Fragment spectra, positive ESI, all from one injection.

{"spectrum_id": "S1", "prec_mz": 308.2578, "z": "1+", "msms": [[290.2471, 100, "C19H32NO+ (loss of H2O)"], [291.2505, 14], [308.2579, 13, "C19H34NO2+ (precursor)"], [150.0910, 8, "C9H12NO+"], [134.0962, 7, "C9H12N+"], [192.1379, 7, "C12H18NO+"], [164.1066, 4, "C10H14NO+"], [206.1535, 4], [178.1222, 2], [122.0596, 2], [234.1844, 2], [136.0755, 2], [71.0842, 2], [220.1691, 1], [57.0690, 1], [148.0389, 1]]}
Result: C19H34NO2+; most likely C19H33NO2 as [M+H]+. No structure assigned. Confidence 0.89. Elutes at 5.5 min.

{"spectrum_id": "S2", "prec_mz": 385.2727, "z": "1+", "msms": [[95.0853, 100, "C7H11+"], [107.0853, 96, "C8H11+"], [81.0697, 91, "C6H9+"], [121.1009, 73, "C9H13+"], [93.0697, 72, "C7H9+"], [109.1010, 66, "C8H13+"], [385.2727, 64, "C25H37O3+ (precursor)"], [135.1165, 56, "C10H15+"], [119.0853, 54, "C9H11+"], [149.1321, 53, "C11H17+"], [367.2620, 46, "C25H35O2+ (loss of H2O)"], [133.1009, 41, "C10H13+"], [105.0697, 38, "C8H9+"], [147.1165, 37, "C11H15+"], [159.1164, 37, "C12H15+"], [215.1787, 36, "C16H23+"], [145.1008, 35, "C11H13+"], [185.1320, 34, "C14H17+"], [231.1377, 33, "C15H19O2+"], [161.1321, 32, "C12H17+"], [123.1166, 31, "C9H15+"], [67.0542, 27, "C5H7+"], [151.0751, 27, "C9H11O2+"], [163.1476, 27, "C12H19+"], [157.1009, 26, "C12H13+"], [69.0698, 25, "C5H9+"], [213.1270, 24, "C15H17O+"], [173.1321, 24, "C13H17+"]]}
Result: Ion formula C25H37O3+; adduct and structure open. Confidence 1.00. Elutes at 5.6 min.

{"spectrum_id": "S3", "prec_mz": 349.2367, "z": "1+", "msms": [[349.2367, 100, "C21H33O4+ (precursor)"], [221.1163, 44, "C13H17O3+"], [123.0438, 44, "C7H7O2+"], [81.0697, 43, "C6H9+"], [331.2257, 37, "C21H31O3+ (loss of H2O)"], [313.2152, 31, "C21H29O2+ (loss of 2 H2O)"], [109.1010, 29, "C8H13+"], [95.0853, 27, "C7H11+"], [141.0543, 26, "C7H9O3+"], [209.1895, 26, "C14H25O+"], [95.0489, 25, "C6H7O+"], [249.0653, 20], [307.0592, 20], [317.1275, 19], [203.1062, 17, "C13H15O2+"], [121.1009, 17, "C9H13+"], [185.0957, 16, "C13H13O+"], [243.0282, 16], [318.1310, 16], [99.0802, 15, "C6H11O+"], [85.0646, 15, "C5H9O+"], [251.1631, 14, "C15H23O3+ (loss of C6H10O)"], [107.0853, 13, "C8H11+"], [225.1270, 12], [135.1166, 12, "C10H15+"], [295.2047, 12, "C21H27O+ (loss of 3 H2O)"], [331.0597, 12], [163.1113, 11, "C11H15O+"]]}
Result: Ion formula C21H33O4+; adduct and structure open. Confidence 1.00. Elutes at 5.5 min.

{"spectrum_id": "S4", "prec_mz": 561.1013, "z": "1+", "msms": [[561.1010, 100, "C29H21O12+ (precursor)"], [543.0912, 69, "C29H19O11+ (loss of H2O)"], [497.0858, 57, "C28H17O9+ (loss of CH2O2 + H2O)"], [481.0908, 42, "C28H17O8+ (loss of CH4O4)"], [184.0730, 38], [273.0388, 34, "C14H9O6+"], [499.1018, 27, "C28H19O9+ (loss of CH2O3)"], [525.0804, 25, "C29H17O10+ (loss of 2 H2O)"], [515.0964, 21, "C28H19O10+ (loss of CH2O2)"], [245.0440, 19, "C13H9O5+"], [285.0388, 18, "C15H9O6+"], [469.0927, 16], [325.0338, 14, "C17H9O7+"], [471.1070, 11, "C27H19O8+ (loss of C2H2O4)"], [451.0819, 11, "C27H15O7+"], [498.0885, 10], [544.0952, 10], [203.0336, 10, "C11H7O4+"], [479.0753, 10, "C28H15O8+ (loss of CH6O4)"], [453.0975, 9, "C27H17O7+"], [507.0693, 9, "C29H15O9+ (loss of 3 H2O)"], [482.0660, 9], [217.0492, 8, "C12H9O4+"], [271.0595, 8, "C15H11O5+"], [193.0492, 8, "C10H9O4+"], [438.0720, 7, "C26H14O7+•"], [483.0690, 7, "C27H15O9+ (loss of C2H6O3)"], [457.0919, 7, "C26H17O8+"]]}
Result: The ion is best explained as C29H21O12+. Elutes at 5.6 min.

{"spectrum_id": "S5", "prec_mz": 211.1324, "z": "1+", "msms": [[81.0334, 100, "C5H5O+"], [193.1220, 75, "C12H17O2+ (loss of H2O)"], [83.0854, 46, "C6H11+"], [95.0490, 39, "C6H7O+"], [211.1319, 38, "C12H19O3+ (precursor)"], [83.0490, 30, "C5H7O+"], [175.1114, 29, "C12H15O+ (loss of 2 H2O)"], [157.1009, 24, "C12H13+ (loss of 3 H2O)"], [147.1165, 23, "C11H15+ (loss of CH2O2 + H2O)"], [81.0698, 23, "C6H9+"], [119.0853, 20, "C9H11+ (loss of C3H8O3)"], [111.0803, 19, "C7H11O+"], [91.0541, 18, "C7H7+"], [57.0701, 17, "C4H9+"], [105.0697, 16, "C8H9+"], [133.1009, 15, "C10H13+ (loss of C2H6O3)"], [67.0542, 15, "C5H7+"], [131.0853, 15, "C10H11+ (loss of C2H8O3)"], [79.0541, 14, "C6H7+"], [93.0697, 14, "C7H9+"], [55.0545, 13, "C4H7+"], [97.1010, 11, "C7H13+"], [129.0696, 10, "C10H9+ (loss of C2H10O3)"], [121.1010, 10, "C9H13+ (loss of C3H6O3)"], [149.0958, 10, "C10H13O+ (loss of C2H6O2)"], [107.0854, 9, "C8H11+"], [95.0853, 9, "C7H11+"], [69.0698, 8, "C5H9+"]]}
Result: Ion formula C12H19O3+; adduct and structure open. Confidence 1.00. Elutes at 5.6 min.

{"spectrum_id": "S6", "prec_mz": 270.2060, "z": "1+", "msms": [[181.1583, 100, "C12H21O+ (loss of C3H7NO2)"], [97.1010, 54, "C7H13+"], [83.0854, 29, "C6H11+"], [95.0854, 25, "C7H11+"], [69.0698, 23, "C5H9+"], [163.1478, 19, "C12H19+"], [270.2061, 18, "C15H28NO3+ (precursor)"], [111.0802, 16, "C7H11O+"], [87.0803, 15, "C5H11O+"], [121.1009, 14, "C9H13+"], [57.0701, 13, "C4H9+"], [97.0647, 13, "C6H9O+"], [107.0853, 11, "C8H11+"], [71.0855, 11, "C5H11+"], [123.1166, 9, "C9H15+"], [252.1954, 8, "C15H26NO2+ (loss of H2O)"], [111.1166, 8, "C8H15+"], [55.0544, 7, "C4H7+"], [182.1618, 7], [137.1322, 6, "C10H17+"], [109.1010, 5, "C8H13+"], [69.0335, 5, "C4H5O+"], [81.0697, 4, "C6H9+"], [135.1166, 3], [93.0696, 3], [125.0958, 3], [167.1427, 3], [85.1010, 3]]}
Result: Ion formula C15H28NO3+; adduct and structure open. Confidence 0.99. Elutes at 5.7 min.

{"spectrum_id": "S7", "prec_mz": 496.3622, "z": "1+", "msms": [[253.2156, 100, "C16H29O2+"], [109.1010, 34, "C8H13+"], [95.0489, 30, "C6H7O+"], [173.0955, 26, "C12H13O+"], [95.0853, 20, "C7H11+"], [67.0542, 19, "C5H7+"], [276.1205, 19], [173.1166, 16, "C9H17O3+"], [235.2051, 16, "C16H27O+"], [81.0697, 16, "C6H9+"], [275.1172, 14], [131.0489, 11, "C9H7O+"], [209.1166, 11, "C12H17O3+"], [210.1201, 11], [79.0541, 9, "C6H7+"], [413.0457, 9], [135.1166, 9, "C10H15+"], [145.1007, 8, "C11H13+"], [254.2190, 8], [121.1009, 8, "C9H13+"], [135.0802, 7, "C9H11O+"], [262.1052, 7], [191.1064, 6, "C12H15O2+"], [93.0697, 6, "C7H9+"], [261.1017, 5], [155.1062, 5, "C9H15O2+"], [123.1165, 5, "C9H15+"], [119.0853, 5, "C9H11+"]]}
Result: C28H50NO6+; most likely C28H46O6 as [M+NH4]+. No structure assigned. Confidence 0.92. Elutes at 5.7 min.

{"spectrum_id": "S8", "prec_mz": 354.2053, "z": "1+", "msms": [[354.2052, 100, "C22H28NO3+ (precursor)"], [216.0650, 20, "C12H10NO3+"], [258.1118, 7, "C15H16NO3+ (loss of C7H12)"], [230.0806, 6, "C13H12NO3+"], [284.1273, 4, "C17H18NO3+ (loss of C5H10)"], [244.0964, 2, "C14H14NO3+"], [97.1010, 1], [217.0685, 1], [256.0959, 1], [259.1155, 1], [55.0545, 1]]}
Result: C22H27NO3, [M+H]+, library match (level 2). SMILES O1c2c(-c3ccc(O)cc3)c[nH]c(=O)c2C2C(C)CC(C)CC2(C)C1C. Class: Organoheterocyclic compounds > Pyranopyridines. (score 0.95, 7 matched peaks). Elutes at 5.4 min.

{"spectrum_id": "S9", "prec_mz": 373.2000, "z": "1+", "msms": [[153.0542, 100, "C8H9O3+"], [135.0801, 31, "C9H11O+"], [373.1999, 20, "C22H29O5+ (precursor)"], [99.0802, 14, "C6H11O+"], [203.1426, 6, "C14H19O+"], [275.1272, 6, "C16H19O4+ (loss of C6H10O)"], [221.1530, 5, "C14H21O2+"], [154.0576, 4], [233.1530, 2], [136.0835, 2], [99.0438, 2], [123.0801, 1], [269.1167, 1], [125.0595, 1], [143.0854, 1]]}
Result: Ion formula C22H29O5+; adduct and structure open. Confidence 1.00. Elutes at 5.5 min.

{"spectrum_id": "S10", "prec_mz": 244.2627, "z": "1+", "msms": [[244.2629, 100, "C15H34NO+ (precursor)"], [62.0601, 22, "C2H8NO+"], [57.0700, 11, "C4H9+"], [71.0854, 9, "C5H11+"], [85.1010, 5, "C6H13+"], [226.2519, 1], [204.0805, 1], [147.0803, 1], [99.0439, 1]]}
Result: C15H34NO+; most likely C15H33NO as [M+H]+. No structure assigned. Confidence 0.99. Elutes at 5.5 min.
Possible structures for C15H33NO [M+H]+ (probability): 2-(tridecan-2-ylamino)ethanol, CCCCCCCCCCCC(C)NCCO: 16%; something else: 84%

{"spectrum_id": "S11", "prec_mz": 277.2156, "z": "1+", "msms": [[277.2154, 100, "C18H29O2+ (precursor)"], [93.0697, 43, "C7H9+"], [99.0802, 34, "C6H11O+"], [71.0854, 33, "C5H11+"], [163.1113, 28, "C11H15O+"], [107.0853, 26, "C8H11+"], [135.1165, 25, "C10H15+"], [81.0697, 24, "C6H9+"], [121.1009, 21, "C9H13+"], [95.0853, 20, "C7H11+"], [79.0541, 20, "C6H7+"], [259.2051, 19, "C18H27O+ (loss of H2O)"], [149.1321, 17, "C11H17+"], [161.1321, 17, "C12H17+"], [151.1115, 17, "C10H15O+"], [67.0542, 15, "C5H7+"], [147.1165, 13, "C11H15+"], [133.1009, 12, "C10H13+"], [105.0696, 12, "C8H9+"], [119.0854, 12, "C9H11+"], [163.1477, 11, "C12H19+"], [145.1009, 11, "C11H13+"], [241.1945, 11, "C18H25+ (loss of 2 H2O)"], [69.0698, 10, "C5H9+"], [109.1010, 10, "C8H13+"], [235.1686, 9, "C15H23O2+ (loss of C3H6)"], [83.0853, 9, "C6H11+"], [179.1426, 9, "C12H19O+ (loss of C6H10O)"]]}
Result: Ion formula C18H29O2+; adduct and structure open. Confidence 1.00. Elutes at 5.5 min.

{"spectrum_id": "S12", "prec_mz": 304.2839, "z": "1+", "msms": [[304.2838, 100, "C17H38NO3+ (precursor)"], [256.2629, 31, "C16H34NO+ (loss of CH4O2)"], [113.0594, 28, "C6H9O2+"], [122.0809, 9, "C4H12NO3+"], [74.0599, 7, "C3H8NO+"], [88.0755, 5, "C4H10NO+"], [56.0497, 5, "C3H6N+"], [58.0653, 4, "C3H8N+"], [118.0860, 3, "C5H12NO2+"], [57.0701, 3, "C4H9+"], [160.0390, 3], [257.2662, 3], [178.0496, 3], [132.0442, 2], [276.0854, 2], [71.0854, 2, "C5H11+"], [286.2737, 2, "C17H36NO2+ (loss of H2O)"], [277.0699, 2], [86.0598, 2, "C4H8NO+"], [114.0629, 1], [60.0446, 1, "C2H6NO+"], [85.1010, 1, "C6H13+"], [69.0335, 1], [144.0440, 1], [216.0368, 1], [163.0260, 1], [244.0319, 1], [290.0410, 1]]}
Result: Ion formula C17H38NO3+; adduct and structure open. Likely class: Organonitrogen compounds. Confidence 0.99. Elutes at 5.7 min.

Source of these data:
Source given for the study: Alternaria
Acquired on: Q Exactive
Study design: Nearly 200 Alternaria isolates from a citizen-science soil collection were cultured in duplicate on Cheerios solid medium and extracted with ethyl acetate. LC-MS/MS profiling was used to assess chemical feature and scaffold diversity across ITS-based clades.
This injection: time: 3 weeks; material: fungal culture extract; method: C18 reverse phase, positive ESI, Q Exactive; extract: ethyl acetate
Title: Chemical and Genetic Fungal Diversity
